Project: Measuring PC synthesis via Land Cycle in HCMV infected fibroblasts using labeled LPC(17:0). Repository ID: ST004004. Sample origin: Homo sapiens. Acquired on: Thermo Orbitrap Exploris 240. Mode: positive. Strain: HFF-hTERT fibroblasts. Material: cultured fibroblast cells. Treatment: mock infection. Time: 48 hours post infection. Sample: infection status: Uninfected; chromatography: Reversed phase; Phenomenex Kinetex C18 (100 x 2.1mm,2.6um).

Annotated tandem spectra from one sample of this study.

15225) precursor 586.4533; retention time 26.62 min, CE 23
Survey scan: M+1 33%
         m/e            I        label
     569.425           54 C29H61O10+ loss of NH3
     407.924           21
     323.796           20
     287.857           19
     177.112           34   C8H17O4+
     133.086          100   C6H13O3+
     131.145           19
      89.060           84    C4H9O2+
      83.873           17
Result: Likely formula C29H60O10 ([M+NH4]+, ion C29H64NO10+).
Chance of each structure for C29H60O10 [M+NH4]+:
CCCCCCCCCCCOCCOCCOCCOCCOCCOCCOCCOCCOCCO (0.45)
something else (0.55)

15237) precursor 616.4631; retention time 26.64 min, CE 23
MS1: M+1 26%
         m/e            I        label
     616.462           21 C30H66NO11+ precursor
     599.435           39 C30H63O11+ loss of NH3
     333.751           15
     273.244           15  C19H31N+•
     229.216           19  C14H29O2+
     202.066           26
     185.231           15
     177.112           27   C8H17O4+
     157.833           14
     133.086          100   C6H13O3+
     117.091           17   C6H13O2+
      89.060           69    C4H9O2+
      85.101           18     C6H13+
Result: Likely formula C30H62O11 ([M+NH4]+, ion C30H66NO11+). Likely class: Organooxygen compounds.
Chance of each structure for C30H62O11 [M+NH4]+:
CCCCCCCCCCOCCOCCOCCOCCOCCOCCOCCOCCOCCOCCO (0.51)
something else (0.49)

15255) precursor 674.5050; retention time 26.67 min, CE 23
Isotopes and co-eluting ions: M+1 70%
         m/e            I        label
     674.506           42 C33H72NO12+ precursor
     657.481           42
     577.451           29
     517.515           28
     371.142           31
     202.066           58
     177.112           50   C8H17O4+
     133.086           80   C6H13O3+
      89.060          100    C4H9O2+
Result: Likely formula C33H68O12 ([M+NH4]+, ion C33H72NO12+). Likely class: Organooxygen compounds.
Chance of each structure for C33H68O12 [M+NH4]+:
CCCCCCCCCCCOCCOCCOCCOCCOCCOCCOCCOCCOCCOCCOCCO (0.51)
something else (0.49)

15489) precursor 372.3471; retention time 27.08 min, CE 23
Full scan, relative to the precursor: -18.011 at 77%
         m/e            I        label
     372.346          100 C22H46NO3+ precursor
     354.337           32 C22H44NO2+ loss of H2O
     314.353           18
     276.336           19
     202.066           34
     137.905           17
     134.117           43  C6H16NO2+
     116.107           21   C6H14NO+
      98.097           18    C6H12N+
Result: Likely formula C22H45NO3 ([M+H]+, ion C22H46NO3+). Likely class: Fatty Acyls.
Chance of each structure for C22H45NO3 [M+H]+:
N,N-bis(2-hydroxypropyl)hexadecanamide, CCCCCCCCCCCCCCCC(=O)N(CC(C)O)CC(C)O (0.47)
something else (0.53)

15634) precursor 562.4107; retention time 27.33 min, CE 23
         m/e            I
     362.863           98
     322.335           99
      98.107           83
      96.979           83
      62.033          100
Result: No annotation.

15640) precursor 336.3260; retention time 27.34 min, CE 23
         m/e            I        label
     336.326          100 C22H42NO+ precursor
     319.300           51 C22H39O+ loss of NH3
     315.660           27
     301.289           31 C22H37+ loss of H2O + NH3
     256.099           24
     136.908           22
Result: The ion is C22H42NO+.

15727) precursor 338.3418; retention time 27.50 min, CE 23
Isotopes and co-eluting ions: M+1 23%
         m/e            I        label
     338.342          100 C22H44NO+ precursor
     321.315           15 C22H41O+ loss of NH3
     303.305            8 C22H39+ loss of H2O + NH3
     282.279            1 C18H36NO+ loss of C4H8
     268.263            1 C17H34NO+ loss of C5H10
     254.248            1 C16H32NO+ loss of C6H12
     240.233            1 C15H30NO+ loss of C7H14
     226.216            1 C14H28NO+ loss of C8H16
     212.201            1 C13H26NO+ loss of C9H18
     198.185            1 C12H24NO+ loss of C10H20
     184.169            1 C11H22NO+ loss of C11H22
     170.154            1 C10H20NO+ loss of C12H24
     163.148            1 C12H19+ loss of C10H25NO
     156.138            1 C9H18NO+ loss of C13H26
     149.132            2 C11H17+ loss of C11H27NO
     142.122            1 C8H16NO+ loss of C14H28
     137.132            1    C10H17+
     135.117            1    C10H15+
     128.107            2   C7H14NO+
     125.132            1     C9H17+
     125.096            1    C8H13O+
     123.117            1     C9H15+
     121.101            1     C9H13+
     114.091            2   C6H12NO+
     111.117            2     C8H15+
     111.080            1    C7H11O+
     109.101            1     C8H13+
     100.076            1   C5H10NO+
      97.101            3     C7H13+
      95.086            2     C7H11+
      85.101            1     C6H13+
      83.085            2     C6H11+
      81.070            1      C6H9+
      71.085            1     C5H11+
      69.070            1      C5H9+
      57.070            2      C4H9+
Result: Likely formula C22H43NO ([M+H]+, ion C22H44NO+). Likely class: Fatty Acyls.

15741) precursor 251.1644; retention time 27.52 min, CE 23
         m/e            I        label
     251.164          100 C15H23O3+ precursor
     135.080           76 C9H11O+ loss of C6H12O2
     117.091           22 C6H13O2+ loss of C9H10O
      75.044           17 C3H7O2+ loss of C12H16O
      66.097           10
Result: The ion is C15H23O3+.

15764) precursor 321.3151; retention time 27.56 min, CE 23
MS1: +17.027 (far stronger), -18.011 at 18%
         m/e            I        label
     321.315          100 C22H41O+ precursor
     306.023            1
     303.305           15 C22H39+ loss of H2O
     149.132            3 C11H17+ loss of C11H24O
     137.132            2 C10H17+ loss of C12H24O
     135.117            3 C10H15+ loss of C12H26O
     123.117            2 C9H15+ loss of C13H26O
     121.101            1     C9H13+
     111.117            4     C8H15+
     109.101            2     C8H13+
      97.101            5     C7H13+
      95.085            4     C7H11+
      83.086            4     C6H11+
      81.070            3      C6H9+
      70.971            1
      70.008            1
      69.070            2      C5H9+
      57.070            2      C4H9+
      54.994            1
Result: The ion is C22H41O+. Likely class: Fatty Acyls.

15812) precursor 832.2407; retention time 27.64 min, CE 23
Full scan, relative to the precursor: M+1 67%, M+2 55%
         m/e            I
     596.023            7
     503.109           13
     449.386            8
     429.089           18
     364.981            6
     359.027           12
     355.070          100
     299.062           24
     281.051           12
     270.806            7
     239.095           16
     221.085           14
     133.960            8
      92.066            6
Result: No confident match or formula.

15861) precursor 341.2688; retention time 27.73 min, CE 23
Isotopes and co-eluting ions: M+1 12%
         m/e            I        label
     341.268          100 C20H37O4+ precursor
     320.940            3
     229.775            3
     209.117            4
     196.182            3
     173.096           11 C12H13O+ loss of C8H24O3
     127.112           19    C8H15O+
     106.049            3
      99.080           17    C6H11O+
      98.960            3
      81.070            9      C6H9+
      71.086           10     C5H11+
      57.070            9      C4H9+
Result: The ion is C20H37O4+.
